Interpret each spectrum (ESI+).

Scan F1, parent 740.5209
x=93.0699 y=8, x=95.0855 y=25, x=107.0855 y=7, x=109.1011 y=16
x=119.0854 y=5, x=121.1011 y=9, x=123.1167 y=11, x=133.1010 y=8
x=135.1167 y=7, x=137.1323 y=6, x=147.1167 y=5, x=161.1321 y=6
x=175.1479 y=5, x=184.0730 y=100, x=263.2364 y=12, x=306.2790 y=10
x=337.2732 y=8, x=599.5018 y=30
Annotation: Ion formula C41H75NO8P+; adduct and structure open. Class: Glycerophospholipids. Observed at 2985 s.

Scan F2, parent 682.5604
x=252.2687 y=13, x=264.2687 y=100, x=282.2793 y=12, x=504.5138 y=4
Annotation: C40H76NO7+; most likely C40H77NO8 as [M+H-H2O]+. No structure assigned. Class: Sphingolipids. Observed at 3028 s.

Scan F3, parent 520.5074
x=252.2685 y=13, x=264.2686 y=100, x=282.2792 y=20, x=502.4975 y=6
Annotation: Head-group and chain ions give ceramide: Cer 18:1;O2/16:0, C34H67NO3, [M+H-H2O]+. Observed at 3033 s.

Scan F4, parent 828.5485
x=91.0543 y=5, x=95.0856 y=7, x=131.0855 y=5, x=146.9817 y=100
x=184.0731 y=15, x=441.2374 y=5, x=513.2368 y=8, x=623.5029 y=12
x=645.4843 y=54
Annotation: Lipid PC 38:6 (C46H80NO8P, [M+Na]+); chains and positions are not fixed. Observed at 3034 s.

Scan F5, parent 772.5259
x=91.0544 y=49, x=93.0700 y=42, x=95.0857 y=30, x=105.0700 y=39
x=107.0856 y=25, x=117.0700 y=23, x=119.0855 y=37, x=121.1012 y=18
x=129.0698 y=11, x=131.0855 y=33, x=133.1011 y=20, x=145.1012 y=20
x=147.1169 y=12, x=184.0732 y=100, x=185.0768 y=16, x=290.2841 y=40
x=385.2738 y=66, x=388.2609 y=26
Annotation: Ion formula C45H75NO7P+; adduct and structure open. Class: Glycerophospholipids. Observed at 3049 s.

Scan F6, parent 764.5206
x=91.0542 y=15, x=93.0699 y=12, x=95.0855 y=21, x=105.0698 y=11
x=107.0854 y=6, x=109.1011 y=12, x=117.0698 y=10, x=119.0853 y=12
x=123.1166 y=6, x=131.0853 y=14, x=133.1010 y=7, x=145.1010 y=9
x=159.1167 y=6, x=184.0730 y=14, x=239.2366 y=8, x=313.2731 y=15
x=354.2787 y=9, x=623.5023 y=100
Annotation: Ion formula C43H75NO8P+; adduct and structure open. Class: Glycerophospholipids. Observed at 3084 s.

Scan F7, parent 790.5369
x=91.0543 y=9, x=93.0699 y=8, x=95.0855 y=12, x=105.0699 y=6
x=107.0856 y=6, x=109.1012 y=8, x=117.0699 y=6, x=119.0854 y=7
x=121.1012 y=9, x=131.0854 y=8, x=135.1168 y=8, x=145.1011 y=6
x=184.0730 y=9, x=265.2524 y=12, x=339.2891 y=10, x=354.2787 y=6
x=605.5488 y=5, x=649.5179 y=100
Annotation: Ion formula C45H77NO8P+; adduct and structure open. Class: Glycerophospholipids. Observed at 3100 s.

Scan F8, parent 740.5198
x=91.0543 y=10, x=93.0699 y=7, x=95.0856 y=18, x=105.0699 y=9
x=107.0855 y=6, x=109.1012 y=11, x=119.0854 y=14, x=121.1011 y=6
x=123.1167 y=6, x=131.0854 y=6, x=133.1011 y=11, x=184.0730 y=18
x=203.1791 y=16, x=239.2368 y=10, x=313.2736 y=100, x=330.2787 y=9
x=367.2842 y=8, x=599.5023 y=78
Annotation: Ion formula C41H75NO8P+; adduct and structure open. Class: Glycerophospholipids. Observed at 3111 s.

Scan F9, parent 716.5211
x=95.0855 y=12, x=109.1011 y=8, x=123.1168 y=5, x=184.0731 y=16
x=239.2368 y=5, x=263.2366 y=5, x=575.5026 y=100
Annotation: Ion formula C39H75NO8P+; adduct and structure open. Class: Glycerophospholipids. Observed at 3135 s.

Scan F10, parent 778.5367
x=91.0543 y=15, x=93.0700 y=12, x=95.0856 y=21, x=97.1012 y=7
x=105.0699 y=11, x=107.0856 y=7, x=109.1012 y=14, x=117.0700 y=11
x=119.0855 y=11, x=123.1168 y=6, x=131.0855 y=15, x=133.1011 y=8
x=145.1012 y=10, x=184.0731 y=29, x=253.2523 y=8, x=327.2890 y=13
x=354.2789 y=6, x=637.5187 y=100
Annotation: Ion formula C44H77NO8P+; adduct and structure open. Class: Glycerophospholipids. Observed at 3194 s.

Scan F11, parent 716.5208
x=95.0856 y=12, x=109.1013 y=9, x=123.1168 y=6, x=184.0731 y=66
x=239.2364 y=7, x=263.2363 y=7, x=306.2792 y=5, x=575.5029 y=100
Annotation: Ion formula C39H75NO8P+; adduct and structure open. Class: Glycerophospholipids. Observed at 3197 s.

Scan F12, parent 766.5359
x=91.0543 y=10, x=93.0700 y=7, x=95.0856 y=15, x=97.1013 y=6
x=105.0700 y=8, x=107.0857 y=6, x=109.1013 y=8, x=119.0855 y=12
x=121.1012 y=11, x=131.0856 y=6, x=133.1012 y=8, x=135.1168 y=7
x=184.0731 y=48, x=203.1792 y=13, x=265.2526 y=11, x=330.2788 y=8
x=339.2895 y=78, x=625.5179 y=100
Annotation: Ion formula C43H77NO8P+; adduct and structure open. Class: Glycerophospholipids. Observed at 3204 s.

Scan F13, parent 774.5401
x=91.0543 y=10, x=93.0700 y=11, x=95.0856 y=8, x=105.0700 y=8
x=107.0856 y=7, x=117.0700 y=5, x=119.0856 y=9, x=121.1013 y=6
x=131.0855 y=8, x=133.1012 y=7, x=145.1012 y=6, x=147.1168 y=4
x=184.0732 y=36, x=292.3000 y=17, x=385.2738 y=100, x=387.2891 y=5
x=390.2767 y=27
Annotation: Ion formula C45H77NO7P+; adduct and structure open. Class: Glycerophospholipids. Observed at 3209 s.

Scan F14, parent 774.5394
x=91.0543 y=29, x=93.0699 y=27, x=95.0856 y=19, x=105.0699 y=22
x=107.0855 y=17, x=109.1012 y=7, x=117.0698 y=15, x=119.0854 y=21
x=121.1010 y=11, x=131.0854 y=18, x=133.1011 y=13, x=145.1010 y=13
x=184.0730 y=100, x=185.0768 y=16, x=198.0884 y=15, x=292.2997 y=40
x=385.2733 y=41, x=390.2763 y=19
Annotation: Ion formula C45H77NO7P+; adduct and structure open. Class: Glycerophospholipids. Observed at 3273 s.

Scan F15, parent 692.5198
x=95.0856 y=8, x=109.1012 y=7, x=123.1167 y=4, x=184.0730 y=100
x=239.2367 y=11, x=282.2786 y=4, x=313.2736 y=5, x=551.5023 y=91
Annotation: Ion formula C37H75NO8P+; adduct and structure open. Class: Glycerophospholipids. Observed at 3279 s.

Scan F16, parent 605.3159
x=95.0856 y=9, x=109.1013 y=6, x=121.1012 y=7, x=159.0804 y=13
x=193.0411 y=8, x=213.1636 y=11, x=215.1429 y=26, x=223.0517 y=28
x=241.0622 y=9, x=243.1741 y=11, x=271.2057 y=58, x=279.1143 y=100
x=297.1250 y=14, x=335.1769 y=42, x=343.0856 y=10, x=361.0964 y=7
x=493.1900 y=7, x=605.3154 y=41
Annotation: Formula C33H50O6P2, ion [M+H]+. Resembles Bis (2,4-di-tert-butylphenyl) pentaerythritol diphosphite (CC(C)(C)c1ccc(OP2OCC3(CO2)COP(Oc2ccc(C(C)(C)C)cc2C(C)(C)C)OC3)c(C(C)(C)C)c1) but not peak for peak; possibly an isomer. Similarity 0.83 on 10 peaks. Observed at 3353 s.

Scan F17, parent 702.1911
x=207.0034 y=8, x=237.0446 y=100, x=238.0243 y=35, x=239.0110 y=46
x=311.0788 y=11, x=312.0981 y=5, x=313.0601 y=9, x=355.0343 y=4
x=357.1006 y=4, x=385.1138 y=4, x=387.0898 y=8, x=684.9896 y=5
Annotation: Best formula C31H35F3NO12P as [M+H]+; not identified further. Observed at 3358 s.

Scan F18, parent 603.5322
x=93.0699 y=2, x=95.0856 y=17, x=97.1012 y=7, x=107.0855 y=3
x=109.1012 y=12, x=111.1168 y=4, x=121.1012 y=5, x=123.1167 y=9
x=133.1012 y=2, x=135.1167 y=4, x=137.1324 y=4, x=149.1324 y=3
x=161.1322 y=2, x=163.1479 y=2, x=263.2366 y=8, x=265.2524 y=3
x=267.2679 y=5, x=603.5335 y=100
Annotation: C39H71O4+; most likely C39H72O5 as [M+H-H2O]+. No structure assigned. Class: Glycerolipids. Observed at 3363 s.

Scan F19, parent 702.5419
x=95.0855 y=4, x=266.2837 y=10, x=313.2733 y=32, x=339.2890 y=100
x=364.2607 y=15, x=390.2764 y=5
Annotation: Ion formula C39H77NO7P+; adduct and structure open. Class: Glycerophospholipids. Observed at 3419 s.

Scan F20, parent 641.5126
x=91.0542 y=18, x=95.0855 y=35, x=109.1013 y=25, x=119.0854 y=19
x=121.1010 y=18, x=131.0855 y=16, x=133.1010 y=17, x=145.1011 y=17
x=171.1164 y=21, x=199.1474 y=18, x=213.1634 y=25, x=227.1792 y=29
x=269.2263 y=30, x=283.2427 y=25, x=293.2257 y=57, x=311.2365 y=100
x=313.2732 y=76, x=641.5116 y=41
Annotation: Ion formula probably C41H69O5+. Observed at 3428 s.

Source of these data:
Organism: Mus musculus
Acquired on: LTQ Orbitrap Velos Pro
Sample metadata: time: 7 days; method: lipidomics LC-MS/MS positive mode, LTQ Orbitrap Velos Pro; material: lung
Data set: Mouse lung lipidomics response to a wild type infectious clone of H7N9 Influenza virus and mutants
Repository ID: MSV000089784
